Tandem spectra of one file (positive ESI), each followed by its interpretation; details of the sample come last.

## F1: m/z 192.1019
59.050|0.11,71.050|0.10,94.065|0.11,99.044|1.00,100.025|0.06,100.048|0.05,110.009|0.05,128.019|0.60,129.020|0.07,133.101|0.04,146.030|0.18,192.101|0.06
Composition C11H14NO2+; not identified further. Likely class: Benzene and substituted derivatives. Confidence 0.98. It comes off at 207 s.

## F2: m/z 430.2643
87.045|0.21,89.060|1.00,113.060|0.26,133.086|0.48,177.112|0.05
Likely formula C18H36O10 ([M+NH4]+, ion C18H40NO10+). Likely class: Organooxygen compounds. Confidence 0.96. It comes off at 224 s.
Chance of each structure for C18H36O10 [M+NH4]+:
COC(=O)CCOCCOCCOCCOCCOCCOCCOCCO (0.10)
O=C(O)CCCOCCOCCOCCOCCOCCOCCOCCO (in silico) (0.06)
CC(=O)C(O)COCCOCCOCCOCCOCCOCCOCCO (in silico) (0.03)
other (0.81)

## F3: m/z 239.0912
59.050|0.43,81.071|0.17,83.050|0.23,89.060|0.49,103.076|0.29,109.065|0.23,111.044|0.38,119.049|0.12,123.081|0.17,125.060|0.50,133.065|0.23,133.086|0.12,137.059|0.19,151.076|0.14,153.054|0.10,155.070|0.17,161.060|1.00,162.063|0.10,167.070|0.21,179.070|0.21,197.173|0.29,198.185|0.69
Likely formula C12H14O5 ([M+H]+, ion C12H15O5+). Confidence 0.98. It comes off at 205 s.

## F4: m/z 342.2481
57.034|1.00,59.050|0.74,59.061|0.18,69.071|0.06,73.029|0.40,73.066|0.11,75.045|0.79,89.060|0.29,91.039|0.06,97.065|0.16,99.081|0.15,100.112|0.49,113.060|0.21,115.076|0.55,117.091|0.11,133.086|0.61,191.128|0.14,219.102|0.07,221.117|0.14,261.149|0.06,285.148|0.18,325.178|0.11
Composition C15H36NO7+; not identified further. Confidence 0.98. It comes off at 244 s.

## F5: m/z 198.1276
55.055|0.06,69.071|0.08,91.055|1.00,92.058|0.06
Composition C14H16N+; not identified further. Likely class: Benzene and substituted derivatives. Confidence 1.00. It comes off at 225 s.

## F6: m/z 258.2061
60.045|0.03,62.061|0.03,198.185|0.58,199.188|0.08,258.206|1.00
Composition C14H28NO3+; not identified further. Confidence 0.98. It comes off at 249 s.
Chance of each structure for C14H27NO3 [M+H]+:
12-acetamidododecanoic acid, CC(=O)NCCCCCCCCCCCC(=O)O (0.11)
CCCCCC1CCCC(CC(=O)O)N1CCO (0.10)
other (0.79)

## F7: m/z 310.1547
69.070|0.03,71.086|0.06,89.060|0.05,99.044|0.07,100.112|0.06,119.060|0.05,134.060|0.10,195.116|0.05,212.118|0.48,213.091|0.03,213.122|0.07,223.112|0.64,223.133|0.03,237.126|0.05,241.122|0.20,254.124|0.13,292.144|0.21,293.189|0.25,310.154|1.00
Likely formula C18H19N3O2 ([M+H]+, ion C18H20N3O2+). Likely class: Benzene and substituted derivatives. Confidence 0.91. It comes off at 228 s.
Chance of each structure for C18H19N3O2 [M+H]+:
CC(=O)CCC(=O)NC(=Nc1ccccc1)Nc1ccccc1 (in silico) (0.16)
other (0.84)

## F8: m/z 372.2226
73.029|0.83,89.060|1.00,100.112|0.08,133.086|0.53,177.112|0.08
Likely formula C15H30O9 ([M+NH4]+, ion C15H34NO9+). Likely class: Carboxylic acids and derivatives. Confidence 0.97. It comes off at 203 s.
Chance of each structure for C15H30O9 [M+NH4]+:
O=COCCOCCOCCOCCOCCOCCOCCO (in silico) (0.22)
O=C(O)CCOCCOCCOCCOCCOCCOCCO (0.05)
other (0.73)

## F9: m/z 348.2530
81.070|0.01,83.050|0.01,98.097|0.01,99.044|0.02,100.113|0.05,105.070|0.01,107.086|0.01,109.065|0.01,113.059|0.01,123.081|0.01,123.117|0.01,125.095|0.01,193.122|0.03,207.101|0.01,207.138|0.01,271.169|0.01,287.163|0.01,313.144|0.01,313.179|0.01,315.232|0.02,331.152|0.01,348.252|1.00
Composition C21H34NO3+; not identified further. Confidence 1.00. It comes off at 248 s.

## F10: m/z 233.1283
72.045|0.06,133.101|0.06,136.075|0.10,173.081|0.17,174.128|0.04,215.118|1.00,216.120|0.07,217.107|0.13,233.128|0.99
Likely formula C13H16N2O2 ([M+H]+, ion C13H17N2O2+). Confidence 0.94. It comes off at 198 s.
Chance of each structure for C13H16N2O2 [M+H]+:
COc1ccc(C(=O)CNC2=NCCC2)cc1 (0.12)
Cc1[nH]c2c(c(=O)c1C)C(=O)NC21CCCC1 (0.06)
other (0.82)

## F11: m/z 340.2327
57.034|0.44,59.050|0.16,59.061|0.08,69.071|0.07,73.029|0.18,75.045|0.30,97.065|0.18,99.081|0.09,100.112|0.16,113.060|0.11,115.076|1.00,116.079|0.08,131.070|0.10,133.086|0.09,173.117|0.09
Likely formula C15H30O7 ([M+NH4]+, ion C15H34NO7+). Confidence 0.99. It comes off at 232 s.

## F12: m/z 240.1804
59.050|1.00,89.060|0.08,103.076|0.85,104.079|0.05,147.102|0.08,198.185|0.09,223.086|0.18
Composition C10H26NO5+; not identified further. Another ion of the same compound would help confirm this. Confidence 0.95. It comes off at 192 s.

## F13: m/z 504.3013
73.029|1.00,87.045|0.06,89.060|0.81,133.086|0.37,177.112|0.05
Likely formula C21H42O12 ([M+NH4]+, ion C21H46NO12+). Likely class: Carboxylic acids and derivatives. Confidence 0.93. It comes off at 268 s.

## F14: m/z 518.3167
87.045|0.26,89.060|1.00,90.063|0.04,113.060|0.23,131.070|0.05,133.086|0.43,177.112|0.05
Likely formula C22H44O12 ([M+NH4]+, ion C22H48NO12+). Confidence 0.96. It comes off at 261 s.
Chance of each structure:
COC(=O)CCOCCOCCOCCOCCOCCOCCOCCOCCOCCO as [M+NH4]+ (0.10)
OCCOCCOCCOCCOCCOC=COCCOCCOCCOCCOCCO as [M+NH4]+ (in silico) (0.07)
NOCCOCCOCCOCCOCCOCCOCCOCCOCCOCCOCCO as [M+H]+ (0.03)
other (0.80)

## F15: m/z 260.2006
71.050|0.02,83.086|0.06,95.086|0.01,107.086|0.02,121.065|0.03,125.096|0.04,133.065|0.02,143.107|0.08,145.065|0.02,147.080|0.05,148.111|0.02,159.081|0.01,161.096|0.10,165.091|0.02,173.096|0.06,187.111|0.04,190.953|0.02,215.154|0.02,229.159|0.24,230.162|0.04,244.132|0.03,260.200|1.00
Composition C17H26NO+; not identified further. Confidence 1.00. It comes off at 271 s.

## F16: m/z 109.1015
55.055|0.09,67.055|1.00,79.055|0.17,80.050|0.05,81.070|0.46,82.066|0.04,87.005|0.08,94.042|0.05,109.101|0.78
Composition C8H13+; not identified further. May be an in-source fragment. Confidence 1.00. It comes off at 251 s.

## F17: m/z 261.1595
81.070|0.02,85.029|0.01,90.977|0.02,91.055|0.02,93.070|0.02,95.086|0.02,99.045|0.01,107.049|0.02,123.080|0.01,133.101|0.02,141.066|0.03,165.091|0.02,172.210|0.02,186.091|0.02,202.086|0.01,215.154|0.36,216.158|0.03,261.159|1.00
Composition C15H21N2O2+; not identified further. Confidence 0.98. It comes off at 268 s.

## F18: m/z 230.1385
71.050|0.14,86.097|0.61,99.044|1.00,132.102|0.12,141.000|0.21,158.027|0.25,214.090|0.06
Likely formula C11H19NO4 ([M+H]+, ion C11H20NO4+). Likely class: Carboxylic acids and derivatives. Confidence 0.93. It comes off at 250 s.
Chance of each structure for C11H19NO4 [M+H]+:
4-methyl-2-(4-oxopentanoylamino)pentanoic acid, CC(=O)CCC(=O)NC(CC(C)C)C(=O)O (0.35)
other (0.65)

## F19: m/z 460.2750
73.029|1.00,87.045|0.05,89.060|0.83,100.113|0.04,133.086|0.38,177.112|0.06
Likely formula C19H38O11 ([M+NH4]+, ion C19H42NO11+). Likely class: Carboxylic acids and derivatives. Confidence 0.96. It comes off at 248 s.
Chance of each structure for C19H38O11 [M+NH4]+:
O=COCCOCCOCCOCCOCCOCCOCCOCCOCCO (in silico) (0.21)
other (0.79)

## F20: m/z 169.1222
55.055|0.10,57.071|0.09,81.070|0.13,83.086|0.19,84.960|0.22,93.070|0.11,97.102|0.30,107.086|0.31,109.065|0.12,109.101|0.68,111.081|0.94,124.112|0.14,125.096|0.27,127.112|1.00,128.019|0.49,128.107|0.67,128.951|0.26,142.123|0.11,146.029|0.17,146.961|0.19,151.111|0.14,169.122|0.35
Likely formula C10H16O2 ([M+H]+, ion C10H17O2+). Confidence 0.93. It comes off at 272 s.

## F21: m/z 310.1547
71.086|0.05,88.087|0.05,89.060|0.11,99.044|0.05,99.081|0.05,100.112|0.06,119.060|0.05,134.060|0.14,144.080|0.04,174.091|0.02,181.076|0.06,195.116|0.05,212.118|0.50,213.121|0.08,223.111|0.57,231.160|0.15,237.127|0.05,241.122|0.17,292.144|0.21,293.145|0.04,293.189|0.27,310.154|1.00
Likely formula C18H19N3O2 ([M+H]+, ion C18H20N3O2+). Likely class: Benzene and substituted derivatives. Confidence 0.91. It comes off at 200 s.
Chance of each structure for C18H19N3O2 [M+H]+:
CC(=O)CCC(=O)NC(=Nc1ccccc1)Nc1ccccc1 (in silico) (0.16)
other (0.84)

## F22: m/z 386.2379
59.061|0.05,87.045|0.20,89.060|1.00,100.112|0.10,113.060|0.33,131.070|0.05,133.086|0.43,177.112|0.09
Likely formula C16H32O9 ([M+NH4]+, ion C16H36NO9+). Confidence 0.97. It comes off at 202 s.

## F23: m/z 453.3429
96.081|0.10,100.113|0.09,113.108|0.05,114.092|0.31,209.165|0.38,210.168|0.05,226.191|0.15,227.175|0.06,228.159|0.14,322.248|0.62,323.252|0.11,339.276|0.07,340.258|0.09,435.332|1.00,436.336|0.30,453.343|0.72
Composition C24H45N4O4+; not identified further. Likely class: Lactams. Confidence 0.98. It comes off at 225 s.

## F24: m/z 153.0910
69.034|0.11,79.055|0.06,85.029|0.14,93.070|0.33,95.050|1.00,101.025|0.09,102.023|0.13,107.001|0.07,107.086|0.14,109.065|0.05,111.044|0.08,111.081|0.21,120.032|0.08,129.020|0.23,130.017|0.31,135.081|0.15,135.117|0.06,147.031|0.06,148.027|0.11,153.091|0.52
Composition C9H13O2+; not identified further. May be an in-source fragment. Confidence 1.00. It comes off at 184 s.

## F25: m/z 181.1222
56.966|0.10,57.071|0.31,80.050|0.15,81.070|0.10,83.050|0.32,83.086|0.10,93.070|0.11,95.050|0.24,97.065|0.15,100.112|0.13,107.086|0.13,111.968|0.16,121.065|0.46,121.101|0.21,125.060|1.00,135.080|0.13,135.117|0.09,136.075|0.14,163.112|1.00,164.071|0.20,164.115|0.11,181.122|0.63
Composition C11H17O2+; not identified further. Confidence 0.99. It comes off at 232 s.

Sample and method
Organism listed for the study: Water
Sample: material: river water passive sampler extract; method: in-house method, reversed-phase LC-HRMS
Keywords: Network
